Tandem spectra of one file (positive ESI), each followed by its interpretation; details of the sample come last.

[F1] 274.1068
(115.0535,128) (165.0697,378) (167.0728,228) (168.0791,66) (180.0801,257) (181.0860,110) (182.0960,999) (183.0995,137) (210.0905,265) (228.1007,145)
Likely formula C15H15NO4 ([M+H]+, ion C15H16NO4+). RT 4.5 min.
Assigned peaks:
115.0535 C9H7+ (C6H9NO4 lost)
165.0697 C13H9+ (C2H7NO4 lost)
167.0728 C12H9N+•
180.0801 C13H10N+ (C2H6O4 lost)
182.0960 C13H12N+ (C2H4O4 lost)
210.0905 C14H12NO+ (CH2O2 + H2O lost)
228.1007 C14H14NO2+ (CH2O2 lost)

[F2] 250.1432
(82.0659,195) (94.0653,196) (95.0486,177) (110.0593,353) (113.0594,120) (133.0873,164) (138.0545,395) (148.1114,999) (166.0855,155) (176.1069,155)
Composition C14H20NO3+; not identified further. RT 5.2 min.
Assigned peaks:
94.0653 C6H8N+ (C8H12O3 lost)
95.0486 C6H7O+ (C8H13NO2 lost)
110.0593 C6H8NO+ (C8H12O2 lost)
113.0594 C6H9O2+ (C8H11NO lost)
138.0545 C7H8NO2+ (C7H12O lost)
148.1114 C10H14N+ (C4H6O3 lost)
166.0855 C9H12NO2+ (C5H8O lost)
176.1069 C11H14NO+ (C3H6O2 lost)

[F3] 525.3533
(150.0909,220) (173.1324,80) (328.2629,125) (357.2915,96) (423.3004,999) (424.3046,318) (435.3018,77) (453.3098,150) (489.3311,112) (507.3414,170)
Likely formula C28H48N2O7 ([M+H]+, ion C28H49N2O7+). RT 5.3 min.
Assigned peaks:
150.0909 C9H12NO+
173.1324 C13H17+
328.2629 C22H34NO+ (C6H15NO6 lost)
423.3004 C27H39N2O2+ (CH10O5 lost)
435.3018 C28H39N2O2+ (H10O5 lost)
453.3098 C28H41N2O3+ (H8O4 lost)
489.3311 C28H45N2O5+ (2 H2O lost)
507.3414 C28H47N2O6+ (H2O lost)

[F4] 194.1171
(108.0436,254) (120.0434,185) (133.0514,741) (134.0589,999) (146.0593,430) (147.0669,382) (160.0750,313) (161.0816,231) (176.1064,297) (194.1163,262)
Likely formula C11H15NO2 ([M+H]+, ion C11H16NO2+). RT 5.3 min.
Assigned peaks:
108.0436 C6H6NO+ (C5H10O lost)
120.0434 C7H6NO+ (C4H10O lost)
133.0514 C8H7NO+•
134.0589 C8H8NO+ (C3H8O lost)
146.0593 C9H8NO+ (C2H8O lost)
147.0669 C9H9NO+•
160.0750 C10H10NO+ (CH6O lost)
176.1064 C11H14NO+ (H2O lost)
194.1163 C11H16NO2+ precursor

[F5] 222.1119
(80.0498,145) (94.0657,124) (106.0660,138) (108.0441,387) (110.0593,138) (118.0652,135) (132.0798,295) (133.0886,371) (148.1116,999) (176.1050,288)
Likely formula C12H15NO3 ([M+H]+, ion C12H16NO3+). RT 5.1 min.
Assigned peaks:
80.0498 C5H6N+ (C7H10O3 lost)
94.0657 C6H8N+ (C6H8O3 lost)
108.0441 C6H6NO+ (C6H10O2 lost)
110.0593 C6H8NO+ (C6H8O2 lost)
118.0652 C8H8N+ (C4H8O3 lost)
132.0798 C9H10N+ (C3H6O3 lost)
148.1116 C10H14N+ (C2H2O3 lost)
Chance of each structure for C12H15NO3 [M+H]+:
22% CCC(C)C1C(=O)OCc2ccc(C=O)n21
6% CC(C)CC1C(=O)OCc2ccc(C=O)n21
72% none of these

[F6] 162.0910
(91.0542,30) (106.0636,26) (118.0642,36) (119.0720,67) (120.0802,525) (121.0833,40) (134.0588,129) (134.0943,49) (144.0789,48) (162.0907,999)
Composition C10H12NO+; not identified further. RT 4.1 min.
Assigned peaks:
91.0542 C7H7+ (C3H5NO lost)
118.0642 C8H8N+ (C2H4O lost)
119.0720 C8H9N+•
120.0802 C8H10N+ (C2H2O lost)
134.0588 C8H8NO+ (C2H4 lost)
162.0907 C10H12NO+ precursor

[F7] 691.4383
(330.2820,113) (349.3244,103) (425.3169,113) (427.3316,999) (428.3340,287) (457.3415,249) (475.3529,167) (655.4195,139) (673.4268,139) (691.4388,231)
Not annotated. RT 5.4 min.

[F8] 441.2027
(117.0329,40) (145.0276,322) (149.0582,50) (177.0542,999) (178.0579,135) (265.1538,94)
Diferuloyl putrescine, C24H28N2O6, [M+H]+, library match (level 2). SMILES COc1cc(C=CC(=O)NCCCCNC(=O)C=Cc2ccc(O)c(OC)c2)ccc1O. Compound class: Benzenoids / Phenols. RT 4.5 min.
Assigned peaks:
117.0329 C8H5O+
145.0276 C9H5O2+
177.0542 C10H9O3+ feruloyl acylium
265.1538 C14H21N2O3+ (*NCCCCNC(=O)C=Cc1ccc(O)c(OC)c1)

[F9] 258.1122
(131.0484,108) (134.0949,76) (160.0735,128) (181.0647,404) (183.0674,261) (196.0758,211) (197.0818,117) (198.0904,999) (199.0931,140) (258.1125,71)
Likely formula C15H15NO3 ([M+H]+, ion C15H16NO3+). RT 4.0 min.
Assigned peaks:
131.0484 C9H7O+ (C6H9NO2 lost)
181.0647 C13H9O+ (C2H7NO2 lost)
183.0674 C12H9NO+•
196.0758 C13H10NO+ (C2H6O2 lost)
197.0818 C13H11NO+•
198.0904 C13H12NO+ (C2H4O2 lost)
258.1125 C15H16NO3+ precursor

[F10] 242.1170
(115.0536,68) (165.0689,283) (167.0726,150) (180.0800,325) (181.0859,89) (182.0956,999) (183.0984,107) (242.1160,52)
Likely formula C15H15NO2 ([M+H]+, ion C15H16NO2+). RT 4.9 min.
Assigned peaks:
115.0536 C9H7+ (C6H9NO2 lost)
165.0689 C13H9+ (C2H7NO2 lost)
167.0726 C12H9N+•
180.0800 C13H10N+ (C2H6O2 lost)
182.0956 C13H12N+ (C2H4O2 lost)
242.1160 C15H16NO2+ precursor

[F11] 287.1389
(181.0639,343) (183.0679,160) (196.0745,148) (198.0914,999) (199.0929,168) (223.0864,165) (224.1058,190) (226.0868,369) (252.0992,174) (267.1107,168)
Likely formula C16H18N2O3 ([M+H]+, ion C16H19N2O3+). RT 3.9 min.
Assigned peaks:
181.0639 C13H9O+ (C3H10N2O2 lost)
183.0679 C12H9NO+•
196.0745 C13H10NO+ (C3H9NO2 lost)
198.0914 C13H12NO+ (C3H7NO2 lost)
223.0864 C14H11N2O+ (C2H8O2 lost)
224.1058 C15H14NO+ (CH5NO2 lost)
226.0868 C14H12NO2+ (C2H7NO lost)

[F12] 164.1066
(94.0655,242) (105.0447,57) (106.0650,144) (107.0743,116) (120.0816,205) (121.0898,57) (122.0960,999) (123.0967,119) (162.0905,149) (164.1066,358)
Likely formula C10H13NO ([M+H]+, ion C10H14NO+). RT 4.9 min.
Assigned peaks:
94.0655 C6H8N+ (C4H6O lost)
106.0650 C7H8N+ (C3H6O lost)
122.0960 C8H12N+ (C2H2O lost)
164.1066 C10H14NO+ precursor
Chance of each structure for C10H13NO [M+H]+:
13% N-(4-ethylphenyl)acetamide, CCc1ccc(NC(C)=O)cc1
5% N-(3,4-dimethylphenyl)acetamide, CC(=O)Nc1ccc(C)c(C)c1
82% none of these

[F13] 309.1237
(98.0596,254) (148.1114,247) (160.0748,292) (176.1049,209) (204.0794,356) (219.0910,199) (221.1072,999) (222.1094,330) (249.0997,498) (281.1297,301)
Not annotated. RT 4.8 min.

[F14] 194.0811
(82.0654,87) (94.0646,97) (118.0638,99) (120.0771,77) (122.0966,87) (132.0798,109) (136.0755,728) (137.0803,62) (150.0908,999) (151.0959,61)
Composition C10H12NO3+; not identified further. RT 4.0 min.
Assigned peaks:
82.0654 C5H8N+ (C5H4O3 lost)
94.0646 C6H8N+ (C4H4O3 lost)
122.0966 C8H12N+ (C2O3 lost)
132.0798 C9H10N+ (CH2O3 lost)
136.0755 C8H10NO+ (C2H2O2 lost)
150.0908 C9H12NO+ (CO2 lost)

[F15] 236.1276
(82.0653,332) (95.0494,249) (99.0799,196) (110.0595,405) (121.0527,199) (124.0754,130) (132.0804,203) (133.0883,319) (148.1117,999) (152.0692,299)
Likely formula C13H17NO3 ([M+H]+, ion C13H18NO3+). RT 4.8 min.
Assigned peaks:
82.0653 C5H8N+ (C8H10O3 lost)
95.0494 C6H7O+ (C7H11NO2 lost)
99.0799 C6H11O+ (C7H7NO2 lost)
110.0595 C6H8NO+ (C7H10O2 lost)
121.0527 C7H7NO+•
124.0754 C7H10NO+ (C6H8O2 lost)
132.0804 C9H10N+ (C4H8O3 lost)
148.1117 C10H14N+ (C3H4O3 lost)

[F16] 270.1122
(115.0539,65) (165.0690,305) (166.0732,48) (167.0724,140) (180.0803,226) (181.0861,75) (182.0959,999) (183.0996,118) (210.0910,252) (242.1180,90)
Likely formula C16H15NO3 ([M+H]+, ion C16H16NO3+). RT 4.9 min.
Assigned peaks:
115.0539 C9H7+ (C7H9NO3 lost)
165.0690 C13H9+ (C3H7NO3 lost)
167.0724 C12H9N+•
180.0803 C13H10N+ (C3H6O3 lost)
182.0959 C13H12N+ (C3H4O3 lost)
210.0910 C14H12NO+ (C2H4O2 lost)
242.1180 C15H16NO2+ (CO lost)

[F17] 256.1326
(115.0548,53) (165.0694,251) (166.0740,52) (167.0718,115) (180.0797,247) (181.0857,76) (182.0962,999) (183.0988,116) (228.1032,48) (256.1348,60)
Likely formula C16H17NO2 ([M+H]+, ion C16H18NO2+). RT 5.3 min.
Assigned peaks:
115.0548 C9H7+ (C7H11NO2 lost)
165.0694 C13H9+ (C3H9NO2 lost)
167.0718 C12H9N+•
180.0797 C13H10N+ (C3H8O2 lost)
182.0962 C13H12N+ (C3H6O2 lost)
256.1348 C16H18NO2+ precursor

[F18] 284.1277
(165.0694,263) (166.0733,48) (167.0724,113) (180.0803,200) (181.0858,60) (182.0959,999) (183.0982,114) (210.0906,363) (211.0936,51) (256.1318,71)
Likely formula C17H17NO3 ([M+H]+, ion C17H18NO3+). RT 5.3 min.
Assigned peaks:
165.0694 C13H9+ (C4H9NO3 lost)
167.0724 C12H9N+•
180.0803 C13H10N+ (C4H8O3 lost)
182.0959 C13H12N+ (C4H6O3 lost)
210.0906 C14H12NO+ (C3H6O2 lost)
256.1318 C16H18NO2+ (CO lost)

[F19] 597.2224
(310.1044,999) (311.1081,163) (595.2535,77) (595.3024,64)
Level 4: C32H31F3N2O6 | [M+H]+. RT 4.9 min.

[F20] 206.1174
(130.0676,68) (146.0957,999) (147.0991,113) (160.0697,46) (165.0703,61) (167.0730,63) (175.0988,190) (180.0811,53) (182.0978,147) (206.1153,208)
Likely formula C12H15NO2 ([M+H]+, ion C12H16NO2+). RT 4.9 min.
Assigned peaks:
146.0957 C10H12N+ (C2H4O2 lost)
175.0988 C11H13NO+•
206.1153 C12H16NO2+ precursor

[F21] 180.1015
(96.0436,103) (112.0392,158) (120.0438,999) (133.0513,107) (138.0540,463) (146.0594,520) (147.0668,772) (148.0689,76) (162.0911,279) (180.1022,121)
Likely formula C10H13NO2 ([M+H]+, ion C10H14NO2+). RT 4.7 min.
Assigned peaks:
96.0436 C5H6NO+ (C5H8O lost)
112.0392 C5H6NO2+ (C5H8 lost)
120.0438 C7H6NO+ (C3H8O lost)
133.0513 C8H7NO+•
138.0540 C7H8NO2+ (C3H6 lost)
146.0594 C9H8NO+ (CH6O lost)
147.0668 C9H9NO+•
162.0911 C10H12NO+ (H2O lost)
180.1022 C10H14NO2+ precursor

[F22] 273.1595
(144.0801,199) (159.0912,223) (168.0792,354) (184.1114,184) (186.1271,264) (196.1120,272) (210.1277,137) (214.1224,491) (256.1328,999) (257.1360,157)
Likely formula C16H20N2O2 ([M+H]+, ion C16H21N2O2+). Class: Indoles and derivatives. RT 4.7 min.
Assigned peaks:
144.0801 C10H10N+ (C6H11NO2 lost)
159.0912 C10H11N2+ (C6H10O2 lost)
184.1114 C13H14N+ (C3H7NO2 lost)
186.1271 C13H16N+ (C3H5NO2 lost)
196.1120 C14H14N+ (C2H7NO2 lost)
210.1277 C15H16N+ (CH5NO2 lost)
214.1224 C14H16NO+ (C2H5NO lost)
256.1328 C16H18NO2+ (NH3 lost)

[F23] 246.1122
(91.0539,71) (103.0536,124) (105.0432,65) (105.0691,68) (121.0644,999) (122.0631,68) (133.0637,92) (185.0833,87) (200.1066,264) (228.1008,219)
Composition C14H16NO3+; not identified further. RT 4.1 min.
Assigned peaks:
91.0539 C7H7+ (C7H9NO3 lost)
103.0536 C8H7+ (C6H9NO3 lost)
105.0691 C8H9+ (C6H7NO3 lost)
121.0644 C8H9O+ (C6H7NO2 lost)
133.0637 C9H9O+ (C5H7NO2 lost)
200.1066 C13H14NO+ (CH2O2 lost)
228.1008 C14H14NO2+ (H2O lost)

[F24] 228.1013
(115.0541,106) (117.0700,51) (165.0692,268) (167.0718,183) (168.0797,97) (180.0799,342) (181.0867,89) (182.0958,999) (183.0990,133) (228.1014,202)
Composition C14H14NO2+; not identified further. RT 4.5 min.
Assigned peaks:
115.0541 C9H7+ (C5H7NO2 lost)
117.0700 C9H9+ (C5H5NO2 lost)
165.0692 C13H9+ (CH5NO2 lost)
167.0718 C12H9N+•
168.0797 C12H10N+ (C2H4O2 lost)
180.0799 C13H10N+ (CH4O2 lost)
182.0958 C13H12N+ (CH2O2 lost)
228.1014 C14H14NO2+ precursor

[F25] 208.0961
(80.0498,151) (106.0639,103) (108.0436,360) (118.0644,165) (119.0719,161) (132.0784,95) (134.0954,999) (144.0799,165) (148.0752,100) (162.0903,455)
Composition C11H14NO3+; not identified further. RT 4.5 min.
Assigned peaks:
80.0498 C5H6N+ (C6H8O3 lost)
106.0639 C7H8N+ (C4H6O3 lost)
108.0436 C6H6NO+ (C5H8O2 lost)
118.0644 C8H8N+ (C3H6O3 lost)
119.0719 C8H9N+•
134.0954 C9H12N+ (C2H2O3 lost)
144.0799 C10H10N+ (CH2O2 + H2O lost)
148.0752 C9H10NO+ (C2H4O2 lost)
162.0903 C10H12NO+ (CH2O2 lost)
Chance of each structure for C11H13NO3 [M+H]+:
24% CC(C)C1C(=O)OCc2ccc(C=O)n21
76% none of these

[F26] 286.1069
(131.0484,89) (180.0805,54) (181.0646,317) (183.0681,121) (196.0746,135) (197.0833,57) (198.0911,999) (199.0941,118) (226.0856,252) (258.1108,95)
Likely formula C16H15NO4 ([M+H]+, ion C16H16NO4+). RT 4.0 min.
Assigned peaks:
131.0484 C9H7O+ (C7H9NO3 lost)
180.0805 C13H10N+ (C3H6O4 lost)
181.0646 C13H9O+ (C3H7NO3 lost)
183.0681 C12H9NO+•
196.0746 C13H10NO+ (C3H6O3 lost)
198.0911 C13H12NO+ (C3H4O3 lost)
226.0856 C14H12NO2+ (C2H4O2 lost)
258.1108 C15H16NO3+ (CO lost)

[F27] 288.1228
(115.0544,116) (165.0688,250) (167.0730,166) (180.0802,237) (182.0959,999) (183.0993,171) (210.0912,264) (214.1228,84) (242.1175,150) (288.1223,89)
Composition C16H18NO4+; not identified further. RT 4.9 min.
Assigned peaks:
115.0544 C9H7+ (C7H11NO4 lost)
165.0688 C13H9+ (C3H9NO4 lost)
167.0730 C12H9N+•
180.0802 C13H10N+ (C3H8O4 lost)
182.0959 C13H12N+ (C3H6O4 lost)
210.0912 C14H12NO+ (C2H6O3 lost)
214.1228 C14H16NO+ (C2H2O3 lost)
242.1175 C15H16NO2+ (CH2O2 lost)
288.1223 C16H18NO4+ precursor

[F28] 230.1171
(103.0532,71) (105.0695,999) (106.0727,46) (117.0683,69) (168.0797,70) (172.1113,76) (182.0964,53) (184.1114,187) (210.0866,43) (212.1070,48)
Likely formula C14H15NO2 ([M+H]+, ion C14H16NO2+). RT 5.0 min.
Assigned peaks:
103.0532 C8H7+ (C6H9NO2 lost)
105.0695 C8H9+ (C6H7NO2 lost)
168.0797 C12H10N+ (C2H6O2 lost)
172.1113 C12H14N+ (C2H2O2 lost)
182.0964 C13H12N+ (CH4O2 lost)
184.1114 C13H14N+ (CH2O2 lost)
212.1070 C14H14NO+ (H2O lost)
Chance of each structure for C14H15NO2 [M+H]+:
21% Ganodine, O=Cc1ccc(CO)n1CCc1ccccc1
3% O=C(CO)c1cccn1CCc1ccccc1 (in silico)
76% none of these

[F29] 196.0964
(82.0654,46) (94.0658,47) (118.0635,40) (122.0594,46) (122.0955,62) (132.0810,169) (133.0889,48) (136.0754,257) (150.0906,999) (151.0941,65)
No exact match. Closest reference: 5-acetyl-2,6-dimethyl-2,3-dihydro-1H-pyridin-4-one, CC(=O)C1=C(C)NC(C)CC1=O ([M+H]+ 168.1019), shifted by +27.9949 (+CO). That gives C10H13NO3 ([M+H]+). The formula is firmer than the structure. RT 4.0 min.
Assigned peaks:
82.0654 C5H8N+ (C5H6O3 lost)
94.0658 C6H8N+ (C4H6O3 lost)
122.0594 C7H8NO+ (C3H6O2 lost)
122.0955 C8H12N+ (C2H2O3 lost)
132.0810 C9H10N+ (CH2O2 + H2O lost)
136.0754 C8H10NO+ (C2H4O2 lost)
150.0906 C9H12NO+ (CH2O2 lost)

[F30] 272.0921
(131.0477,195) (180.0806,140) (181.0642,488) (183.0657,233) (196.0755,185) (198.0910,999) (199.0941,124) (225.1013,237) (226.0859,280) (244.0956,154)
Likely formula C15H13NO4 ([M+H]+, ion C15H14NO4+). RT 4.4 min.
Assigned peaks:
180.0806 C13H10N+ (C2H4O4 lost)
181.0642 C13H9O+ (C2H5NO3 lost)
183.0657 C9H11O4+ (C6H3N lost)
196.0755 C13H10NO+ (C2H4O3 lost)
198.0910 C13H12NO+ (C2H2O3 lost)
226.0859 C14H12NO2+ (CH2O2 lost)
244.0956 C14H14NO3+ (CO lost)

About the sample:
Source given for the study: food metagenome
MS platform: maXis
Material: Grain_mixture_only_brewing
Method: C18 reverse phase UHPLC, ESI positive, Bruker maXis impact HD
Extract: ethanol-water (19:1)
Food category: food_source_plant
Setting: solid material, frozen
Project: GFOP - Food - Beverage - Data set 1
